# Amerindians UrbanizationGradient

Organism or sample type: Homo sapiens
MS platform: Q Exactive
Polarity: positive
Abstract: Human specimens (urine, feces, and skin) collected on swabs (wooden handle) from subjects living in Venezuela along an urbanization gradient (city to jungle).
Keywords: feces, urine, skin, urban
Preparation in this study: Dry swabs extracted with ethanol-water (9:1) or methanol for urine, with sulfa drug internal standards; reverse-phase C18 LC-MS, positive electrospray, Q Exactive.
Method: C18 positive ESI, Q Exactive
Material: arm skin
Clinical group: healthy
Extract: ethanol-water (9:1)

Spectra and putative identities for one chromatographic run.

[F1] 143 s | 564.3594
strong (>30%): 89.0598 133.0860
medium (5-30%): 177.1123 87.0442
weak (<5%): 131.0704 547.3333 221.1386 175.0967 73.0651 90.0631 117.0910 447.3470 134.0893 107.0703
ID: dodecaethylene glycol, C24H50O13, [M+NH4]+, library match (level 2). SMILES OCCOCCOCCOCCOCCOCCOCCOCCOCCOCCOCCOCCO No standard was run, so an isomer is possible. Compound class: Organic oxygen compounds / Organooxygen compounds.
Assigned peaks: 547.3333 C24H51O13+ | 221.1386 C10H21O5+ from *CCOCCOCCOCCOCCO | 177.1123 C8H17O4+ from *CCOCCOCCOCCO | 175.0967 C8H15O4+ | 133.0860 C6H13O3+ from *CCOCCOCCO | 131.0704 C6H11O3+ | 117.0910 C6H13O2+ | 89.0598 C4H9O2+ from *CCOCCO | 87.0442 C4H7O2+ | 73.0651 C4H9O+

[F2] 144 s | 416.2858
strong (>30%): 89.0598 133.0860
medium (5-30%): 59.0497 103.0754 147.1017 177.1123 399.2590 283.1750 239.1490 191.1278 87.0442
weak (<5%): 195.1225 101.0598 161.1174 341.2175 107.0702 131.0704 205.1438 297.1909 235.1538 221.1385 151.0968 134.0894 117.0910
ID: Likely formula C18H38O9 ([M+NH4]+, ion C18H42NO9+).
Assigned peaks: 399.2590 C18H39O9+ | 283.1750 C12H27O7+ | 239.1490 C10H23O6+ | 191.1278 C9H19O4+ | 177.1123 C8H17O4+ | 147.1017 C7H15O3+ | 133.0860 C6H13O3+ | 103.0754 C5H11O2+ | 89.0598 C4H9O2+ | 87.0442 C4H7O2+ | 59.0497 C3H7O+
Chance of each structure for C18H38O9 [M+NH4]+: CC(O)COC(C)COCCOCCOCCOCCOCCOCCO (in silico): 13% | COCCOCCOCCOCCOCCOCCOCCOCCCO: 5% | COCCOCCOCCOCCOCCOCCOCCOCCOC: 5% | CC(CO)OCC(C)OCCOCCOCCOCCOCCOCCO (in silico): 3% | other: 74%

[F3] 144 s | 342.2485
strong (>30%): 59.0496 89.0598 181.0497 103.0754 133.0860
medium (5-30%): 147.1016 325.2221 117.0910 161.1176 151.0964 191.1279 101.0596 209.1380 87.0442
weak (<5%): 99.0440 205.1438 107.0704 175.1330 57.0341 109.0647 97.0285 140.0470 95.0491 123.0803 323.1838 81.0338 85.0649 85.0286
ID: Likely formula C15H32O7 ([M+NH4]+, ion C15H36NO7+). Class: Organooxygen compounds.
Assigned peaks: 325.2221 C15H33O7+ | 209.1380 C9H21O5+ | 175.1330 C9H19O3+ | 161.1176 C8H17O3+ | 151.0964 C6H15O4+ | 147.1016 C7H15O3+ | 133.0860 C6H13O3+ | 117.0910 C6H13O2+ | 109.0647 C7H9O+ | 107.0704 C4H11O3+ | 103.0754 C5H11O2+ | 101.0596 C5H9O2+ | 99.0440 C5H7O2+ | 89.0598 C4H9O2+ | 87.0442 C4H7O2+ | 59.0496 C3H7O+ | 57.0341 C3H5O+

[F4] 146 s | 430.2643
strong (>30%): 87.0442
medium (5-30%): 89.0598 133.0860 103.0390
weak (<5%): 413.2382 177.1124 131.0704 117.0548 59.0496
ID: Likely formula C18H36O10 ([M+NH4]+, ion C18H40NO10+).
Assigned peaks: 133.0860 C6H13O3+ | 103.0390 C4H7O3+ | 89.0598 C4H9O2+ | 87.0442 C4H7O2+
Chance of each structure for C18H36O10 [M+NH4]+: CC(=O)OCCOCCOCCOCCOCCOCCOCCOCCO (in silico): 19% | OCCOCCOCCOC=COCCOCCOCCOCCOCCO: 4% | other: 77%

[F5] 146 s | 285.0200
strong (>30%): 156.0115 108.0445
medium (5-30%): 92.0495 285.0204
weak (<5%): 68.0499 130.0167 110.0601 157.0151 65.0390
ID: C10H9ClN4O2S, seen as [M+H]+. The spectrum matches Sulfachloropyridazine, Nc1ccc(S(=O)(=O)Nc2ccc(Cl)nn2)cc1 (MSI level 2). The isomer Sulfaclozine (Nc1ccc(S(=O)(=O)Nc2cncc(Cl)n2)cc1) fits about as well.
Assigned peaks: 285.0204 C10H10ClN4O2S+ precursor | 156.0115 C6H6NO2S+ | 130.0167 C4H5ClN3+ | 110.0601 C6H8NO+ | 108.0445 C6H6NO+ | 92.0495 C6H6N+ | 68.0499 C4H6N+ | 65.0390 C5H5+

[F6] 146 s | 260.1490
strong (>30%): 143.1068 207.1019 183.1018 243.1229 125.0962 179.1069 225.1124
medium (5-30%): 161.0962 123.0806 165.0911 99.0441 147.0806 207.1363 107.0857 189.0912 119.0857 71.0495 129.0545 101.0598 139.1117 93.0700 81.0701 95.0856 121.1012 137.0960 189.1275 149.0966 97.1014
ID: Likely formula C12H18O5 ([M+NH4]+, ion C12H22NO5+).
Assigned peaks: 243.1229 C12H19O5+ | 225.1124 C12H17O4+ | 207.1019 C12H15O3+ | 189.0912 C12H13O2+ | 183.1018 C10H15O3+ | 179.1069 C11H15O2+ | 165.0911 C10H13O2+ | 161.0962 C11H13O+ | 149.0966 C10H13O+ | 147.0806 C10H11O+ | 143.1068 C8H15O2+ | 139.1117 C9H15O+ | 137.0960 C9H13O+ | 129.0545 C6H9O3+ | 125.0962 C8H13O+ | 123.0806 C8H11O+ | 121.1012 C9H13+ | 119.0857 C9H11+ | 107.0857 C8H11+ | 101.0598 C5H9O2+ | 99.0441 C5H7O2+ | 97.1014 C7H13+ | 95.0856 C7H11+ | 93.0700 C7H9+ | 81.0701 C6H9+ | 71.0495 C4H7O+

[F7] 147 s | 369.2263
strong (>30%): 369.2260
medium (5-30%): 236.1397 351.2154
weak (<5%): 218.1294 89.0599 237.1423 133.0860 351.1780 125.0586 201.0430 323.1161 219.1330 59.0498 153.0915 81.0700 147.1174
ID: Ion formula probably C20H33O6+. Possibly formed in the source.
Assigned peaks: 369.2260 C20H33O6+ precursor | 351.2154 C20H31O5+ | 236.1397 C14H20O3+• | 218.1294 C14H18O2+• | 153.0915 C9H13O2+ | 147.1174 C11H15+ | 133.0860 C6H13O3+ | 89.0599 C4H9O2+ | 81.0700 C6H9+ | 59.0498 C3H7O+

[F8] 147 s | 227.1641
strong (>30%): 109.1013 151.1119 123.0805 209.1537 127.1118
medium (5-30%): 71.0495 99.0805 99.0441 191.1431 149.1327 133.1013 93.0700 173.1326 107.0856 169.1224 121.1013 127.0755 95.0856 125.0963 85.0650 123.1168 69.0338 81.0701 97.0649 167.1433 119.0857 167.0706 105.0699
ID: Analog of 7-methylidene-10-oxo-4-propan-2-ylundec-5-enoic acid (C=C(C=CC(CCC(=O)O)C(C)C)CCC(C)=O); mass difference -26.0157, -C2H2. 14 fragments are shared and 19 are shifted. Likely C13H22O3, observed as [M+H]+. The formula is firmer than the structure.
Assigned peaks: 209.1537 C13H21O2+ | 191.1431 C13H19O+ | 173.1326 C13H17+ | 169.1224 C10H17O2+ | 167.1433 C11H19O+ | 151.1119 C10H15O+ | 149.1327 C11H17+ | 133.1013 C10H13+ | 127.1118 C8H15O+ | 127.0755 C7H11O2+ | 123.1168 C9H15+ | 123.0805 C8H11O+ | 121.1013 C9H13+ | 119.0857 C9H11+ | 109.1013 C8H13+ | 107.0856 C8H11+ | 105.0699 C8H9+ | 99.0441 C5H7O2+ | 97.0649 C6H9O+ | 95.0856 C7H11+ | 93.0700 C7H9+ | 85.0650 C5H9O+ | 81.0701 C6H9+ | 71.0495 C4H7O+

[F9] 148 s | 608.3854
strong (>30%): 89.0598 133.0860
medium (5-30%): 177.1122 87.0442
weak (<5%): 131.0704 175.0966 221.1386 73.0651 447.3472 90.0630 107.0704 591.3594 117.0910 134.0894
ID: Formula C26H54O14, ion [M+NH4]+. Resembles HO-PEG13-OH (OCCOCCOCCOCCOCCOCCOCCOCCOCCOCCOCCOCCOCCO) but not peak for peak; possibly an isomer.
Assigned peaks: 221.1386 C10H21O5+ | 177.1122 C8H17O4+ | 133.0860 C6H13O3+ | 117.0910 C6H13O2+ | 89.0598 C4H9O2+ | 87.0442 C4H7O2+ | 73.0651 C4H9O+

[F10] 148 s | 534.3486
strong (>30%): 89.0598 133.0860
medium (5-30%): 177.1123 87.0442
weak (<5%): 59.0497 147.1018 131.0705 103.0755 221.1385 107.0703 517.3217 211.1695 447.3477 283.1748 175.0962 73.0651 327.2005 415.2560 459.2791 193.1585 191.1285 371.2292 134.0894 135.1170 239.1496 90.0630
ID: Likely formula C23H48O12 ([M+NH4]+, ion C23H52NO12+). Class: Organooxygen compounds.
Assigned peaks: 177.1123 C8H17O4+ | 133.0860 C6H13O3+ | 89.0598 C4H9O2+ | 87.0442 C4H7O2+
Chance of each structure for C23H48O12 [M+NH4]+: CC(O)COCCOCCOCCOCCOCCOCCOCCOCCOCCOCCO: 30% | COCCOCCOCCOCCOCCOCCOCCOCCOCCOCCOCCO: 28% | OCCCOCCOCCOCCOCCOCCOCCOCCOCCOCCOCCO: 12% | CC(CO)OCCOCCOCCOCCOCCOCCOCCOCCOCCOCCO (in silico): 3% | other: 27%

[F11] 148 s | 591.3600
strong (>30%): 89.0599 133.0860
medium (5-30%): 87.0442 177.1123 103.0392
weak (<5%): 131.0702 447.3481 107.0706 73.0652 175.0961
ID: Tentative: HO-PEG13-OH (C26H54O14, [M+H]+), OCCOCCOCCOCCOCCOCCOCCOCCOCCOCCOCCOCCOCCO, or a close isomer.
Assigned peaks: 177.1123 C8H17O4+ | 175.0961 C8H15O4+ | 133.0860 C6H13O3+ | 131.0702 C6H11O3+ | 89.0599 C4H9O2+ | 87.0442 C4H7O2+

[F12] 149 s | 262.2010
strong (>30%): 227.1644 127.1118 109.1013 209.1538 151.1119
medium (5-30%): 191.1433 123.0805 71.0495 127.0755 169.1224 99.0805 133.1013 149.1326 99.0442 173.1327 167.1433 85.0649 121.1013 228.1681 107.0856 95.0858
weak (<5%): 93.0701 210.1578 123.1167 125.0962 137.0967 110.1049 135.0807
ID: Likely formula C13H24O4 ([M+NH4]+, ion C13H28NO4+).
Assigned peaks: 227.1644 C13H23O3+ | 209.1538 C13H21O2+ | 191.1433 C13H19O+ | 173.1327 C13H17+ | 169.1224 C10H17O2+ | 167.1433 C11H19O+ | 151.1119 C10H15O+ | 149.1326 C11H17+ | 133.1013 C10H13+ | 127.1118 C8H15O+ | 127.0755 C7H11O2+ | 123.0805 C8H11O+ | 121.1013 C9H13+ | 109.1013 C8H13+ | 107.0856 C8H11+ | 99.0805 C6H11O+ | 99.0442 C5H7O2+ | 95.0858 C7H11+ | 93.0701 C7H9+ | 85.0649 C5H9O+ | 71.0495 C4H7O+
Chance of each structure for C13H24O4 [M+NH4]+: CC(=O)CCC(O)C1(C)CCC(C(C)(C)O)O1: 11% | other: 89%

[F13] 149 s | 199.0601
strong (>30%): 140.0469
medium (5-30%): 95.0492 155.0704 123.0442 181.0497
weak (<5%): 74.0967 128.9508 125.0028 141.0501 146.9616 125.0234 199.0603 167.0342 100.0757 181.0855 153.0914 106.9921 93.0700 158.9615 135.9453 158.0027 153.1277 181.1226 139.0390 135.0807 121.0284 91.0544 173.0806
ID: Syringic acid, C9H10O5, [M+H]+, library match (level 2). SMILES O(C)c1cc(C(=O)O)cc(OC)c1O. Class: Benzene and substituted derivatives.
Assigned peaks: 199.0603 C9H11O5+ precursor | 181.0497 C9H9O4+ | 167.0342 C8H7O4+ | 155.0704 C8H11O3+ | 140.0469 C7H8O3+• | 125.0234 C6H5O3+ | 123.0442 C7H7O2+ | 121.0284 C7H5O2+ | 95.0492 C6H7O+

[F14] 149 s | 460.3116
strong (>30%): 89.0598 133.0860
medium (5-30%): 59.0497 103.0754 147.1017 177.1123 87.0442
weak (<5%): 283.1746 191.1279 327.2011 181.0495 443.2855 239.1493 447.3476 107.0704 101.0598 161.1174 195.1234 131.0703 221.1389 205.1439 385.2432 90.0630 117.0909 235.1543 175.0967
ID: Likely formula C20H42O10 ([M+NH4]+, ion C20H46NO10+). Class: Organooxygen compounds.
Assigned peaks: 443.2855 C20H43O10+ | 327.2011 C14H31O8+ | 283.1746 C12H27O7+ | 191.1279 C9H19O4+ | 181.0495 C9H9O4+ | 177.1123 C8H17O4+ | 147.1017 C7H15O3+ | 133.0860 C6H13O3+ | 103.0754 C5H11O2+ | 89.0598 C4H9O2+ | 87.0442 C4H7O2+ | 59.0497 C3H7O+
Chance of each structure for C20H42O10 [M+NH4]+: CC(O)COC(C)COCCOCCOCCOCCOCCOCCOCCO (in silico): 9% | CC(CO)OCC(C)OCCOCCOCCOCCOCCOCCOCCO (in silico): 6% | other: 85%

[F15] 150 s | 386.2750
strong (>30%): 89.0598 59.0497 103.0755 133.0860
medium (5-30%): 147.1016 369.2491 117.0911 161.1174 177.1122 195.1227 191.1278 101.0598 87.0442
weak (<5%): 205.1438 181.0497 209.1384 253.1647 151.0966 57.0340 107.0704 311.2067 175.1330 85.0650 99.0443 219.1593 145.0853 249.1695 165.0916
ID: Likely formula C17H36O8 ([M+NH4]+, ion C17H40NO8+). Class: Organooxygen compounds.
Assigned peaks: 369.2491 C17H37O8+ | 205.1438 C10H21O4+ | 195.1227 C8H19O5+ | 191.1278 C9H19O4+ | 177.1122 C8H17O4+ | 161.1174 C8H17O3+ | 147.1016 C7H15O3+ | 133.0860 C6H13O3+ | 117.0911 C6H13O2+ | 103.0755 C5H11O2+ | 101.0598 C5H9O2+ | 89.0598 C4H9O2+ | 87.0442 C4H7O2+ | 59.0497 C3H7O+

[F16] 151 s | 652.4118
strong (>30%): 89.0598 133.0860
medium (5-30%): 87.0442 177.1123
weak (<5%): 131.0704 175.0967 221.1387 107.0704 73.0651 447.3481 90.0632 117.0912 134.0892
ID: Tentative: HO-PEG14-OH (C28H58O15, [M+NH4]+), OCCOCCOCCOCCOCCOCCOCCOCCOCCOCCOCCOCCOCCOCCO, or a close isomer.
Assigned peaks: 221.1387 C10H21O5+ | 177.1123 C8H17O4+ | 175.0967 C8H15O4+ | 133.0860 C6H13O3+ | 131.0704 C6H11O3+ | 117.0912 C6H13O2+ | 89.0598 C4H9O2+ | 87.0442 C4H7O2+ | 73.0651 C4H9O+

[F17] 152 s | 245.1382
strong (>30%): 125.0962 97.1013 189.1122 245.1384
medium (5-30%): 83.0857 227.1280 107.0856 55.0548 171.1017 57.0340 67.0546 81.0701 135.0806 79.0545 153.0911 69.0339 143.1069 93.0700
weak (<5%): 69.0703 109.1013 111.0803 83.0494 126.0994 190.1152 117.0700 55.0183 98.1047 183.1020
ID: Ion formula C12H21O5+; adduct and structure open.
Assigned peaks: 245.1384 C12H21O5+ precursor | 227.1280 C12H19O4+ | 189.1122 C9H17O4+ | 171.1017 C9H15O3+ | 153.0911 C9H13O2+ | 143.1069 C8H15O2+ | 135.0806 C9H11O+ | 125.0962 C8H13O+ | 109.1013 C8H13+ | 107.0856 C8H11+ | 97.1013 C7H13+ | 93.0700 C7H9+ | 83.0857 C6H11+ | 81.0701 C6H9+ | 79.0545 C6H7+ | 69.0703 C5H9+ | 69.0339 C4H5O+ | 67.0546 C5H7+ | 57.0340 C3H5O+ | 55.0548 C4H7+

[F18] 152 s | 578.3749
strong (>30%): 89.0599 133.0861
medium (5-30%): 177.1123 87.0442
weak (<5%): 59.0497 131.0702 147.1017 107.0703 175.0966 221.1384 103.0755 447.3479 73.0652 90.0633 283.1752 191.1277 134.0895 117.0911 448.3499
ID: Likely formula C25H52O13 ([M+NH4]+, ion C25H56NO13+). Class: Organooxygen compounds.
Assigned peaks: 177.1123 C8H17O4+ | 133.0861 C6H13O3+ | 89.0599 C4H9O2+ | 87.0442 C4H7O2+
Chance of each structure for C25H52O13 [M+NH4]+: COCCOCCOCCOCCOCCOCCOCCOCCOCCOCCOCCOCCO: 30% | CC(O)COCCOCCOCCOCCOCCOCCOCCOCCOCCOCCOCCO: 13% | OCCCOCCOCCOCCOCCOCCOCCOCCOCCOCCOCCOCCO (in silico): 4% | other: 53%

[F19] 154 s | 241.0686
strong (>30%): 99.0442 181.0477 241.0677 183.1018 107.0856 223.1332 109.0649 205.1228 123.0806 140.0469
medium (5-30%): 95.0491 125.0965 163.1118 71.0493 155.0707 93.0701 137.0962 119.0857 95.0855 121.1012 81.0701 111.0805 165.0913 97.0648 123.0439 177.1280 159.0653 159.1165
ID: Likely formula C9H14O6 ([M+Na]+, ion C9H14NaO6+).
Assigned peaks: 241.0677 C9H14NaO6+ precursor | 181.0477 C7H10NaO4+ | 159.0653 C7H11O4+ | 155.0707 C8H11O3+ | 140.0469 C7H8O3+• | 123.0806 C8H11O+ | 123.0439 C7H7O2+ | 111.0805 C7H11O+ | 109.0649 C7H9O+ | 99.0442 C5H7O2+ | 97.0648 C6H9O+ | 95.0855 C7H11+ | 95.0491 C6H7O+ | 93.0701 C7H9+ | 81.0701 C6H9+ | 71.0493 C4H7O+

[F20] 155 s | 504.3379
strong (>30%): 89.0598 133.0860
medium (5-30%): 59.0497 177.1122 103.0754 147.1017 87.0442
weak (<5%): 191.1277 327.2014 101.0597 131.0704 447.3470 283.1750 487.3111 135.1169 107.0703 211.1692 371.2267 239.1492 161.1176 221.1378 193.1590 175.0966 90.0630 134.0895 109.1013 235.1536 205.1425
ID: Likely formula C22H46O11 ([M+NH4]+, ion C22H50NO11+). Class: Organooxygen compounds.
Assigned peaks: 191.1277 C9H19O4+ | 177.1122 C8H17O4+ | 147.1017 C7H15O3+ | 133.0860 C6H13O3+ | 103.0754 C5H11O2+ | 89.0598 C4H9O2+ | 87.0442 C4H7O2+ | 59.0497 C3H7O+
Chance of each structure for C22H46O11 [M+NH4]+: CC(O)COC(C)COCCOCCOCCOCCOCCOCCOCCOCCO (in silico): 8% | COCCOCCOCCOCCOCCOCCOCCOCCOCCOCCOC: 8% | COCCOCCOCCOCCOCCOCCOCCOCCOCCOCCCO: 3% | other: 81%

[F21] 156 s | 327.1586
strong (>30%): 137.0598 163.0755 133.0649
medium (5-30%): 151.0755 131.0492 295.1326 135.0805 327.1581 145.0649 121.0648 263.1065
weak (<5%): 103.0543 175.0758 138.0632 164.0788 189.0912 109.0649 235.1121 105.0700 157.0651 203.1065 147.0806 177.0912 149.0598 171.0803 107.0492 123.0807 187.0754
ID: Ion formula C20H23O4+; adduct and structure open.
Assigned peaks: 327.1581 C20H23O4+ precursor | 295.1326 C19H19O3+ | 263.1065 C18H15O2+ | 163.0755 C10H11O2+ | 151.0755 C9H11O2+ | 145.0649 C10H9O+ | 137.0598 C8H9O2+ | 135.0805 C9H11O+ | 133.0649 C9H9O+ | 131.0492 C9H7O+ | 121.0648 C8H9O+

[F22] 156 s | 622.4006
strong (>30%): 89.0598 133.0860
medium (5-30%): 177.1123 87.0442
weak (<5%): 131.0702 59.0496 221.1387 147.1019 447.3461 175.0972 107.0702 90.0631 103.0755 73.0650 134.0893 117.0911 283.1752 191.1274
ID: Likely formula C27H56O14 ([M+NH4]+, ion C27H60NO14+). Class: Organooxygen compounds.
Assigned peaks: 177.1123 C8H17O4+ | 133.0860 C6H13O3+ | 89.0598 C4H9O2+ | 87.0442 C4H7O2+
Chance of each structure for C27H56O14 [M+NH4]+: COCCOCCOCCOCCOCCOCCOCCOCCOCCOCCOCCOCCOCCO: 30% | CC(O)COCCOCCOCCOCCOCCOCCOCCOCCOCCOCCOCCOCCO (in silico): 4% | other: 66%
